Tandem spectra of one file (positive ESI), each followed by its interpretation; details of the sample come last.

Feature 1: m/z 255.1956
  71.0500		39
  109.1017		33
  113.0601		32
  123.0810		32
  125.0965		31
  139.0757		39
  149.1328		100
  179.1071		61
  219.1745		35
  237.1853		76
Likely formula C15H26O3 ([M+H]+, ion C15H27O3+). (p = 0.94). RT 12.8 min.
Peak formulas, by exact mass: m/z 71.0500 C4H7O+; m/z 109.1017 C8H13+; m/z 113.0601 C6H9O2+; m/z 123.0810 C8H11O+; m/z 125.0965 C8H13O+; m/z 139.0757 C8H11O2+; m/z 149.1328 C11H17+; m/z 219.1745 C15H23O+ (2 H2O lost); m/z 237.1853 C15H25O2+ (H2O lost)

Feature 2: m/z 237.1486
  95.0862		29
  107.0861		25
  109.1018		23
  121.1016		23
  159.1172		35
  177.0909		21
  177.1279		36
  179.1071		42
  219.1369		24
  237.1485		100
Composition C14H21O3+; not identified further. (p = 1.00). RT 12.8 min.
Peak formulas, by exact mass: m/z 95.0862 C7H11+; m/z 107.0861 C8H11+; m/z 109.1018 C8H13+; m/z 121.1016 C9H13+; m/z 159.1172 C12H15+ (C2H6O3 lost); m/z 177.0909 C11H13O2+ (C3H8O lost); m/z 177.1279 C12H17O+ (C2H4O2 lost); m/z 179.1071 C11H15O2+ (C3H6O lost); m/z 237.1485 precursor

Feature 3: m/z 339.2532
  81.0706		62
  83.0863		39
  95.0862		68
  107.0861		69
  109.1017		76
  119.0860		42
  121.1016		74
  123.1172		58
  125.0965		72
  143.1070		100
Likely formula C20H34O4 ([M+H]+, ion C20H35O4+). Class: Prenol lipids. (p = 0.82). RT 12.8 min.
Peak formulas, by exact mass: m/z 81.0706 C6H9+; m/z 83.0863 C6H11+; m/z 95.0862 C7H11+; m/z 107.0861 C8H11+; m/z 109.1017 C8H13+; m/z 119.0860 C9H11+; m/z 121.1016 C9H13+; m/z 123.1172 C9H15+; m/z 125.0965 C8H13O+; m/z 143.1070 C8H15O2+

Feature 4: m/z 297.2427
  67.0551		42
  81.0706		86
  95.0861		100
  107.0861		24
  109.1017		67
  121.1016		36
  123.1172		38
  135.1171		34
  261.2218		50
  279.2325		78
Composition C18H33O3+; not identified further. (p = 1.00). RT 12.8 min.
Peak formulas, by exact mass: m/z 67.0551 C5H7+; m/z 81.0706 C6H9+; m/z 95.0861 C7H11+; m/z 107.0861 C8H11+; m/z 109.1017 C8H13+; m/z 121.1016 C9H13+; m/z 123.1172 C9H15+; m/z 135.1171 C10H15+; m/z 261.2218 C18H29O+ (2 H2O lost); m/z 279.2325 C18H31O2+ (H2O lost)

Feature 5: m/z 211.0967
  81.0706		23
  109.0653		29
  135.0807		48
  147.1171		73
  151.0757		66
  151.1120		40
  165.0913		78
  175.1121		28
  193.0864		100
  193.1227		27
Composition C11H15O4+; not identified further. (p = 1.00). RT 12.8 min.
Peak formulas, by exact mass: m/z 81.0706 C6H9+; m/z 109.0653 C7H9O+; m/z 135.0807 C9H11O+ (C2H4O3 lost); m/z 151.0757 C9H11O2+ (C2H4O2 lost); m/z 165.0913 C10H13O2+ (CH2O2 lost); m/z 193.0864 C11H13O3+ (H2O lost)

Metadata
Organism or sample type: Mus musculus
Instrument: Q-Exactive
Study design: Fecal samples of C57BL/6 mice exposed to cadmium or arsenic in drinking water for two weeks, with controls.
Sample metadata: method: nanoLC Q-Exactive positive DDA; material: feces; strain: C57BL/6; time: 2 weeks exposure; medium: drinking water
Study: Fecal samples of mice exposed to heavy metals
